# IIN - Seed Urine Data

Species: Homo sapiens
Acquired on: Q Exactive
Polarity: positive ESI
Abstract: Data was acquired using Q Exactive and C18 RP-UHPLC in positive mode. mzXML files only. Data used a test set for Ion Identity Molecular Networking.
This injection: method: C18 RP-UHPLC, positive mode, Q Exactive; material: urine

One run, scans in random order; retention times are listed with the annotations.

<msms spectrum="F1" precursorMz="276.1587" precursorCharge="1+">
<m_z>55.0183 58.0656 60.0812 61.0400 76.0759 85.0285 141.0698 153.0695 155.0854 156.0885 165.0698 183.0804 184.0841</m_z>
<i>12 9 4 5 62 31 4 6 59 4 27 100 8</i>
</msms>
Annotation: The ion is C16H22NO3+. Observed at 1.8 min.
Fragment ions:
  55.0183 C3H3O+
  85.0285 C4H5O2+
  155.0854 C12H11+
  165.0698 C13H9+
  183.0804 C13H11O+

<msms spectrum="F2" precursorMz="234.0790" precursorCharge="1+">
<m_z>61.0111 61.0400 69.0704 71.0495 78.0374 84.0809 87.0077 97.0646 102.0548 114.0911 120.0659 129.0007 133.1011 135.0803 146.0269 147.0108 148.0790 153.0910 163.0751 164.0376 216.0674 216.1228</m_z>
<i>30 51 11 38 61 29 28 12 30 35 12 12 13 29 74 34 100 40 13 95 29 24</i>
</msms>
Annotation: Ion C9H16NO4S+, likely [M+H]+ of C9H15NO4S; structure open. Likely class: Fatty Acyls. Observed at 1.9 min.
Fragment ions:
  61.0111 C2H5S+
  69.0704 C5H9+
  71.0495 C4H7O+
  78.0374 C2H8NS+
  84.0809 C5H10N+
  87.0077 C3H3O3+
  97.0646 C6H9O+
  102.0548 C4H8NO2+
  114.0911 C6H12NO+
  120.0659 C4H10NO3+
  129.0007 C5H5O2S+
  135.0803 C9H11O+
  146.0269 C5H8NO2S+
  147.0108 C5H7O3S+
  148.0790 C6H14NOS+
  153.0910 C9H13O2+
  164.0376 C5H10NO3S+
Chance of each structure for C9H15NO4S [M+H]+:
  CC(C)C(=O)NCCSC(=O)CC(=O)O (26%)
  CCCC(=O)NCCSC(=O)CC(=O)O (in silico) (3%)
  other (71%)

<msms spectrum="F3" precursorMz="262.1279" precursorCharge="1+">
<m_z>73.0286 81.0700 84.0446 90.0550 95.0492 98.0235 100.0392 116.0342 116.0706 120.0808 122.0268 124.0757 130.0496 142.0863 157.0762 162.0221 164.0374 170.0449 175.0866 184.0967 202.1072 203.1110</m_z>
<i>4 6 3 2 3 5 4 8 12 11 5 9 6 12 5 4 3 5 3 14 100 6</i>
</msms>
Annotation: Ion C11H20NO6+, likely [M+H]+ of C11H19NO6; structure open. Likely class: Carboxylic acids and derivatives. Observed at 2.2 min.
Fragment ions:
  81.0700 C6H9+
  98.0235 C4H4NO2+
  100.0392 C4H6NO2+
  116.0342 C4H6NO3+
  116.0706 C5H10NO2+
  120.0808 C8H10N+
  124.0757 C7H10NO+
  130.0496 C5H8NO3+
  142.0863 C7H12NO2+
  184.0967 C9H14NO3+
  202.1072 C9H16NO4+
Chance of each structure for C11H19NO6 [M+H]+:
  CC(=O)OCC(C)(C)C(O)C(=O)NCCC(=O)O (in silico) (12%)
  CC(=O)OC(=O)CCNC(=O)C(O)C(C)(C)CO (5%)
  other (83%)

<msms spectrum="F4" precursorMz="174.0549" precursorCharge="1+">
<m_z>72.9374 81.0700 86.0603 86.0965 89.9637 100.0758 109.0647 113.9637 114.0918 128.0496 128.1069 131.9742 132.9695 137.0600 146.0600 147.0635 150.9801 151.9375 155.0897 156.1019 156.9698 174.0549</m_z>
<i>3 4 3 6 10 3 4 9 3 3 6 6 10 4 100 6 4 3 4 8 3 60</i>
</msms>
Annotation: Ion C10H8NO2+, likely [M+H]+ of C10H7NO2; structure open. Observed at 1.1 min.
Fragment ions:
  146.0600 C9H8NO+
  174.0549 precursor
Chance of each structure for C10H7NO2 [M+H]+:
  2-quinolinecarboxylic acid, O=C(O)c1ccc2ccccc2n1 (21%)
  other (79%)

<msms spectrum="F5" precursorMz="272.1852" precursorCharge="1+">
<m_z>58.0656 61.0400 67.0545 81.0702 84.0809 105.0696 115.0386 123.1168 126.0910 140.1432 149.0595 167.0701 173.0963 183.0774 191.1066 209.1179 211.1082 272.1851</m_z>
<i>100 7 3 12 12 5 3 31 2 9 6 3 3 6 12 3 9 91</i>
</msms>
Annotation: Ion C14H26NO4+, likely [M+H]+ of C14H25NO4; structure open. Observed at 2.1 min.
Fragment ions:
  58.0656 C3H8N+
  81.0702 C6H9+
  84.0809 C5H10N+
  105.0696 C8H9+
  123.1168 C9H15+
  140.1432 C9H18N+
  149.0595 C9H9O2+
  191.1066 C12H15O2+
  272.1851 precursor
Chance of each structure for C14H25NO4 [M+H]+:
  COC(=O)CCC(=O)OC1CC(C)(C)NC(C)(C)C1 (25%)
  CC1(C)CC(OC(=O)CCCC(=O)O)CC(C)(C)N1 (23%)
  CC(CC(=O)OC1CC(C)(C)NC(C)(C)C1)C(=O)O (4%)
  other (48%)

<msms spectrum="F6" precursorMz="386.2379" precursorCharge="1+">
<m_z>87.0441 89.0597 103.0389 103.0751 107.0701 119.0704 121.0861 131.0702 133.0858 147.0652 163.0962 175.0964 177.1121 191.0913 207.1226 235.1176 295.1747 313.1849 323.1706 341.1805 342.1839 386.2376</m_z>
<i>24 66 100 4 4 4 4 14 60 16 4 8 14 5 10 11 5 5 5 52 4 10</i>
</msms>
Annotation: Ion C16H36NO9+, likely [M+NH4]+ of C16H32O9; structure open. Observed at 2.1 min.
Fragment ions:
  87.0441 C4H7O2+
  89.0597 C4H9O2+
  103.0389 C4H7O3+
  103.0751 C5H11O2+
  107.0701 C4H11O3+
  119.0704 C5H11O3+
  121.0861 C5H13O3+
  131.0702 C6H11O3+
  133.0858 C6H13O3+
  147.0652 C6H11O4+
  163.0962 C7H15O4+
  175.0964 C8H15O4+
  177.1121 C8H17O4+
  191.0913 C8H15O5+
  207.1226 C9H19O5+
  295.1747 C13H27O7+
  313.1849 C13H29O8+
  323.1706 C14H27O8+
  341.1805 C14H29O9+
  386.2376 precursor
Chance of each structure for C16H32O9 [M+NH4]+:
  CCOC(=O)COCCOCCOCCOCCOCCOCCO (14%)
  other (86%)

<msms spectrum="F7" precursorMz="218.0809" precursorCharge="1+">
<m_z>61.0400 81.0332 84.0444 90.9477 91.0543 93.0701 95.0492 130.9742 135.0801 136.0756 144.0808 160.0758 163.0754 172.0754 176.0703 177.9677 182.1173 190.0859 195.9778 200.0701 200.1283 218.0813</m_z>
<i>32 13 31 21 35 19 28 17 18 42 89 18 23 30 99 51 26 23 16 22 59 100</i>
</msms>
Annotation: The ion is C12H12NO3+. Observed at 1.7 min.
Fragment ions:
  81.0332 C5H5O+
  84.0444 C4H6NO+
  91.0543 C7H7+
  93.0701 C7H9+
  95.0492 C6H7O+
  135.0801 C9H11O+
  136.0756 C8H10NO+
  144.0808 C10H10N+
  160.0758 C10H10NO+
  163.0754 C10H11O2+
  172.0754 C11H10NO+
  176.0703 C10H10NO2+
  190.0859 C11H12NO2+
  200.0701 C12H10NO2+
  218.0813 precursor

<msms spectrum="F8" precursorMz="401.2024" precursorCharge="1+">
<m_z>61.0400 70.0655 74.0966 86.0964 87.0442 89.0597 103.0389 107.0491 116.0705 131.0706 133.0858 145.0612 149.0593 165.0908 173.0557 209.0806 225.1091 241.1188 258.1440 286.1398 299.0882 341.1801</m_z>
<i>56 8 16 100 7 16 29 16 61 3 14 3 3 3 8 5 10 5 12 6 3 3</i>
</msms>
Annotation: Ion C17H29N4O7+, likely [M+H]+ of C17H28N4O7; structure open. Likely class: Carboxylic acids and derivatives. Observed at 2.1 min.
Fragment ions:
  70.0655 C4H8N+
  74.0966 C4H12N+
  86.0964 C5H12N+
  87.0442 C4H7O2+
  89.0597 C4H9O2+
  103.0389 C4H7O3+
  107.0491 C7H7O+
  116.0705 C5H10NO2+
  133.0858 C6H13O3+
  173.0557 C6H9N2O4+
  209.0806 C11H13O4+
  225.1091 C7H17N2O6+
  241.1188 C11H17N2O4+
  258.1440 C11H20N3O4+
  286.1398 C12H20N3O5+

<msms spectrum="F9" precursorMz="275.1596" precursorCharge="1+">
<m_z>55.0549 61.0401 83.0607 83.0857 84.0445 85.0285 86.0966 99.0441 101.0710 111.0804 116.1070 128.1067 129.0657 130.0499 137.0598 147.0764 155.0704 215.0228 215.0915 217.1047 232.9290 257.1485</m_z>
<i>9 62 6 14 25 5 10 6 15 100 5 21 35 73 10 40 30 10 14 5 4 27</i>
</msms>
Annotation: Ion C12H23N2O5+, likely [M+H]+ of C12H22N2O5; structure open. Likely class: Carboxylic acids and derivatives. Observed at 1.2 min.
Fragment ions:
  55.0549 C4H7+
  83.0607 C4H7N2+
  83.0857 C6H11+
  84.0445 C4H6NO+
  85.0285 C4H5O2+
  86.0966 C5H12N+
  99.0441 C5H7O2+
  101.0710 C4H9N2O+
  111.0804 C7H11O+
  116.1070 C6H14NO+
  128.1067 C7H14NO+
  129.0657 C5H9N2O2+
  130.0499 C5H8NO3+
  137.0598 C8H9O2+
  147.0764 C5H11N2O3+
  155.0704 C8H11O3+
  215.0915 C10H15O5+
  257.1485 C12H21N2O4+
Chance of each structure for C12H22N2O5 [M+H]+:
  N(2)-(3-hydroxy-3-methylhexanoyl)-glutamine, CCCC(C)(O)CC(=O)NC(CCC(N)=O)C(=O)O (6%)
  5-amino-2-(3-hydroxyheptanoylamino)-5-oxopentanoic acid, CCCCC(O)CC(=O)NC(CCC(N)=O)C(=O)O (in silico) (4%)
  other (90%)

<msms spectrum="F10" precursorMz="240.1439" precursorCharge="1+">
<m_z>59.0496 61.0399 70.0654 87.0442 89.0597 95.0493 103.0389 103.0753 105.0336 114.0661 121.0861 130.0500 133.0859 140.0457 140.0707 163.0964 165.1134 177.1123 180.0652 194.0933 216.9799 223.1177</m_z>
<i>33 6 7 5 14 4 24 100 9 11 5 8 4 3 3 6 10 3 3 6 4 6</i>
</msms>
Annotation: Ion C9H22NO6+, likely [M+NH4]+ of C9H18O6; structure open. Observed at 1.1 min.
Fragment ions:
  59.0496 C3H7O+
  87.0442 C4H7O2+
  89.0597 C4H9O2+
  95.0493 C6H7O+
  103.0389 C4H7O3+
  103.0753 C5H11O2+
  105.0336 C7H5O+
  121.0861 C5H13O3+
  163.0964 C7H15O4+
  223.1177 C9H19O6+

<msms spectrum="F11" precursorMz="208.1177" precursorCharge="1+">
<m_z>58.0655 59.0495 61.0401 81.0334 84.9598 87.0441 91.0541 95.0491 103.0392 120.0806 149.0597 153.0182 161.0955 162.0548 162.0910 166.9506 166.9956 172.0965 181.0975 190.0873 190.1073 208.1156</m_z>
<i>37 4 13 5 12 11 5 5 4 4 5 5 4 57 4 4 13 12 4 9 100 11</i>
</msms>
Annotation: The ion is C8H18NO5+. Observed at 1.7 min.
Fragment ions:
  58.0655 C3H8N+
  59.0495 C3H7O+
  81.0334 C5H5O+
  87.0441 C4H7O2+
  91.0541 C7H7+
  95.0491 C6H7O+
  103.0392 C4H7O3+
  172.0965 C8H14NO3+
  190.1073 C8H16NO4+
  208.1156 precursor
Chance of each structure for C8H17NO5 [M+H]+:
  Miglitol, OCCN1CC(O)C(O)C(O)C1CO (25%)
  N-Ethylglycocyamine, CCN=CC(O)C(O)C(O)C(O)CO (5%)
  3-(ethylamino)-6-(hydroxymethyl)oxane-2,4,5-triol, CCNC1C(O)OC(CO)C(O)C1O (4%)
  other (66%)

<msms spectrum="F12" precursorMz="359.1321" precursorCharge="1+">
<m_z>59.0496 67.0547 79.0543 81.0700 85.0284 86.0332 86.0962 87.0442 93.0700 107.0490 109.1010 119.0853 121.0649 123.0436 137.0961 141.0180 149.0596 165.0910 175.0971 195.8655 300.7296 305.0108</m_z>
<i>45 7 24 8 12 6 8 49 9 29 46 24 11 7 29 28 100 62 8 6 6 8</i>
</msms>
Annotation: The ion is C16H23O9+. Observed at 1.9 min.
Fragment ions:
  59.0496 C3H7O+
  67.0547 C5H7+
  79.0543 C6H7+
  81.0700 C6H9+
  85.0284 C4H5O2+
  87.0442 C4H7O2+
  93.0700 C7H9+
  107.0490 C7H7O+
  109.1010 C8H13+
  119.0853 C9H11+
  121.0649 C8H9O+
  123.0436 C7H7O2+
  137.0961 C9H13O+
  141.0180 C6H5O4+
  149.0596 C9H9O2+
  165.0910 C10H13O2+
  175.0971 C8H15O4+

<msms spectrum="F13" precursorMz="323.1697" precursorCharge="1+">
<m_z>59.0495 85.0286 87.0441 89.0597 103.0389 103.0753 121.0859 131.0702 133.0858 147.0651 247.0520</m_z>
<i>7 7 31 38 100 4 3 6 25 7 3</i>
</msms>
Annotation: The ion is C14H27O8+. Observed at 2.2 min.
Fragment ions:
  59.0495 C3H7O+
  85.0286 C4H5O2+
  87.0441 C4H7O2+
  89.0597 C4H9O2+
  103.0389 C4H7O3+
  131.0702 C6H11O3+
  133.0858 C6H13O3+
  147.0651 C6H11O4+
Chance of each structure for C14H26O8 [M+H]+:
  1,4,7,10,13,16,19-heptaoxacyclohenicosan-2-one, O=C1COCCOCCOCCOCCOCCOCCO1 (43%)
  other (57%)

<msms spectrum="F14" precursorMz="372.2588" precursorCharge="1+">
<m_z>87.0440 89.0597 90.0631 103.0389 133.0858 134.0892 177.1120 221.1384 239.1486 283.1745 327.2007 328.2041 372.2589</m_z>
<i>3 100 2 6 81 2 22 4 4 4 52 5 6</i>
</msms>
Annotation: Ion C16H38NO8+, likely [M+NH4]+ of C16H34O8; structure open. Likely class: Organooxygen compounds. Observed at 2.1 min.
Fragment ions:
  89.0597 C4H9O2+
  103.0389 C4H7O3+
  133.0858 C6H13O3+
  177.1120 C8H17O4+
  239.1486 C10H23O6+
  283.1745 C12H27O7+
  327.2007 C14H31O8+
  372.2589 precursor
Chance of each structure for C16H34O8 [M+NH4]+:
  CCOCCOCCOCCOCCOCCOCCOCCO (20%)
  other (80%)

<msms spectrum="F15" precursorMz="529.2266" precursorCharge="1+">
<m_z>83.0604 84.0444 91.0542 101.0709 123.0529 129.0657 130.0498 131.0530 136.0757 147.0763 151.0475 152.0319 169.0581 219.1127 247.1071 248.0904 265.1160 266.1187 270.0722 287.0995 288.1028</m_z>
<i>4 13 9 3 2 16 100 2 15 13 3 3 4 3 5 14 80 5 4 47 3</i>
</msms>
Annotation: The ion is C26H33N4O8+. Likely class: Carboxylic acids and derivatives. Observed at 1.5 min.
Fragment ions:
  84.0444 C4H6NO+
  91.0542 C7H7+
  129.0657 C5H9N2O2+
  130.0498 C5H8NO3+
  136.0757 C8H10NO+
  147.0763 C5H11N2O3+
  247.1071 C13H15N2O3+
  270.0722 C10H12N3O6+
  287.0995 C10H15N4O6+

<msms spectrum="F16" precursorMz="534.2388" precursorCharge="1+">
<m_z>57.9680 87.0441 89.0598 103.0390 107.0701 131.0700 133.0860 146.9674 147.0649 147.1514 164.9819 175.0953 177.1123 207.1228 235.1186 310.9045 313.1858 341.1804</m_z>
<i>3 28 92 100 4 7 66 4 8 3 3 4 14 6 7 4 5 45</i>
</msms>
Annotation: Ion C20H40NO15+, likely [M+NH4]+ of C20H36O15; structure open. Likely class: Organooxygen compounds. Observed at 2.0 min.
Fragment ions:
  87.0441 C4H7O2+
  89.0598 C4H9O2+
  103.0390 C4H7O3+
  107.0701 C4H11O3+
  131.0700 C6H11O3+
  133.0860 C6H13O3+
  147.0649 C6H11O4+
  177.1123 C8H17O4+
  207.1228 C9H19O5+
  235.1186 C10H19O6+
  313.1858 C13H29O8+
  341.1804 C14H29O9+
Chance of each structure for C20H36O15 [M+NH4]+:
  O=C(COCCOCCOCCOCCOCCOCCO)OC1OC(C(=O)O)C(O)C(O)C1O (in silico) (15%)
  other (85%)

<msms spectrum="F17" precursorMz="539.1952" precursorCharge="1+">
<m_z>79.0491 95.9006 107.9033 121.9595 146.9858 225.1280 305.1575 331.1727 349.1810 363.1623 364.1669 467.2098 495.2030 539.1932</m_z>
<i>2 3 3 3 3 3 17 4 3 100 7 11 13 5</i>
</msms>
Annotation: Ion C20H36NaO15+, likely [M+Na]+ of C20H36O15; structure open. Another ion of the same compound would help confirm this. Observed at 2.0 min.
Fragment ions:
  305.1575 C12H26NaO7+
  363.1623 C14H28NaO9+
  495.2030 C19H36NaO13+
  539.1932 precursor

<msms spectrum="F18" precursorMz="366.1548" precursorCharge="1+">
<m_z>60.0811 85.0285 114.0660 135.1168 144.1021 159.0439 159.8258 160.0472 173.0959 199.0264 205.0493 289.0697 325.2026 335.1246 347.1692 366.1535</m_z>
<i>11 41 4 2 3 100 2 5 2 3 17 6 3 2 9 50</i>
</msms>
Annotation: Ion C18H24NO7+, likely [M+H]+ of C18H23NO7; structure open. Observed at 2.0 min.
Fragment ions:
  60.0811 C3H10N+
  85.0285 C4H5O2+
  159.0439 C10H7O2+
  205.0493 C11H9O4+
  289.0697 C15H13O6+
  366.1535 precursor

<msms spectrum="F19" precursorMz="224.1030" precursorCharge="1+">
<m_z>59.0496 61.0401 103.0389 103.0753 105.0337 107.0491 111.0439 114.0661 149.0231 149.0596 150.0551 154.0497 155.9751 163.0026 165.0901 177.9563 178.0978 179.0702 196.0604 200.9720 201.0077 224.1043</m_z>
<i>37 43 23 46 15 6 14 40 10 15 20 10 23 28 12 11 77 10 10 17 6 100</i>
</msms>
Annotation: Tentative composition C10H14N3O3+. Likely class: Carboxylic acids and derivatives. Observed at 1.3 min.
Fragment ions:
  59.0496 C3H7O+
  103.0389 C4H7O3+
  103.0753 C5H11O2+
  105.0337 C7H5O+
  107.0491 C7H7O+
  111.0439 C6H7O2+
  114.0661 C4H8N3O+
  149.0231 C8H5O3+
  149.0596 C9H9O2+
  150.0551 C8H8NO2+
  154.0497 C7H8NO3+
  178.0978 C9H12N3O+
  224.1043 precursor

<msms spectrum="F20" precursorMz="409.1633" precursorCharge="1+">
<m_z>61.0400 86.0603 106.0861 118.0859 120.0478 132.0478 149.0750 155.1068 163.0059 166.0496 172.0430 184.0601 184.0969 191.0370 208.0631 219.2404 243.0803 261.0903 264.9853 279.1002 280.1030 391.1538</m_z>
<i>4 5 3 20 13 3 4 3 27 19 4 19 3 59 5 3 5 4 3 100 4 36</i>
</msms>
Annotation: Ion C16H29N2O8S+, likely [M+H]+ of C16H28N2O8S; structure open. Observed at 2.1 min.
Fragment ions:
  86.0603 C4H8NO+
  118.0859 C5H12NO2+
  120.0478 C4H10NOS+
  163.0059 C5H7O4S+
  166.0496 C8H8NO3+
  172.0430 C7H10NO2S+
  184.0601 C8H10NO4+
  191.0370 C7H11O4S+
  243.0803 C10H15N2O3S+
  279.1002 C10H19N2O5S+
  391.1538 C16H27N2O7S+

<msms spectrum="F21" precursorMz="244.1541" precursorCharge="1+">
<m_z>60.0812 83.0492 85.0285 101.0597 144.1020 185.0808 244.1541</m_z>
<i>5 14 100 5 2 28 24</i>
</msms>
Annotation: The ion is C12H22NO4+. Likely class: Fatty Acyls. Observed at 1.1 min.
Fragment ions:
  60.0812 C3H10N+
  83.0492 C5H7O+
  85.0285 C4H5O2+
  101.0597 C5H9O2+
  185.0808 C9H13O4+
  244.1541 precursor

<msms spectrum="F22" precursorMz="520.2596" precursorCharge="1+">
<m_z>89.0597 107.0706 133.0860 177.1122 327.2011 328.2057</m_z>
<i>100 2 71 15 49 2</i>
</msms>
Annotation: Ion C20H42NO14+, likely [M+NH4]+ of C20H38O14; structure open. Observed at 2.0 min.
Fragment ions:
  89.0597 C4H9O2+
  133.0860 C6H13O3+
  177.1122 C8H17O4+
  327.2011 C14H31O8+
Chance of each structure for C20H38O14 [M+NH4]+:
  O=C(O)C1OC(OCCOCCOCCOCCOCCOCCOCCO)C(O)C(O)C1O (in silico) (21%)
  other (79%)

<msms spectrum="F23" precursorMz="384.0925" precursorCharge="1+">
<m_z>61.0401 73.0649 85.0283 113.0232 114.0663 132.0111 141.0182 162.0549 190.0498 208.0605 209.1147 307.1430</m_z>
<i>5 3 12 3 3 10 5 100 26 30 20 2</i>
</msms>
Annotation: Ion C16H18NO10+, likely [M+H]+ of C16H17NO10; structure open. Likely class: Organooxygen compounds. Observed at 1.2 min.
Fragment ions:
  85.0283 C4H5O2+
  141.0182 C6H5O4+
  162.0549 C9H8NO2+
  190.0498 C10H8NO3+
  208.0605 C10H10NO4+

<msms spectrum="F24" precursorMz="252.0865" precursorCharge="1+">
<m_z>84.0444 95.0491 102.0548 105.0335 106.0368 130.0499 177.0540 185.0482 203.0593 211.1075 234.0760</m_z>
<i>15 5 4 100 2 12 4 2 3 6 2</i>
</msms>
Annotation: 2-(phenylcarbonylamino)pentanedioic acid, C12H13NO5, [M+H]+, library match (level 2). SMILES O=C(O)CCC(NC(=O)c1ccccc1)C(=O)O. Observed at 2.0 min.
Fragment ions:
  84.0444 C4H6NO+
  102.0548 C4H8NO2+
  105.0335 C7H5O+ benzoyl
  130.0499 C5H8NO3+
  234.0760 C12H12NO4+

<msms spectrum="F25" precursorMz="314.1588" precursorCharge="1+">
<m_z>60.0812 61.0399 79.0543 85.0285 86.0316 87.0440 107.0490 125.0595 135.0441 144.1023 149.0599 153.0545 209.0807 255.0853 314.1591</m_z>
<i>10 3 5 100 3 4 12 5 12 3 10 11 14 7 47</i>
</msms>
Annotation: The ion is C15H24NO6+. Likely class: Fatty Acyls. Observed at 1.1 min.
Fragment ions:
  60.0812 C3H10N+
  79.0543 C6H7+
  85.0285 C4H5O2+
  87.0440 C4H7O2+
  107.0490 C7H7O+
  125.0595 C7H9O2+
  135.0441 C8H7O2+
  149.0599 C9H9O2+
  153.0545 C8H9O3+
  209.0807 C11H13O4+
  255.0853 C12H15O6+
  314.1591 precursor
